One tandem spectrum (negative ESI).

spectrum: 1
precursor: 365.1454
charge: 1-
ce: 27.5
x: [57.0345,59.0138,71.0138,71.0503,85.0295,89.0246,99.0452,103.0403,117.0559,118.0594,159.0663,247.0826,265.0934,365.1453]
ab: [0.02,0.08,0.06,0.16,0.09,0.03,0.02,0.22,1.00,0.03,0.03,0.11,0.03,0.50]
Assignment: C15H25O10-; most likely C15H26O10 as [M-H]-. No structure assigned. Estimated probability 0.99.
Peaks: 365.1453 = precursor; 247.0826 = C10H15O7- (C5H10O3 lost); 117.0559 = C5H9O3-; 103.0403 = C4H7O3-; 85.0295 = C4H5O2-; 71.0503 = C4H7O-; 71.0138 = C3H3O2-; 59.0138 = C2H3O2-

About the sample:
Organism listed for the study: Syzygium hancei
Acquired on: Q Exactive
Data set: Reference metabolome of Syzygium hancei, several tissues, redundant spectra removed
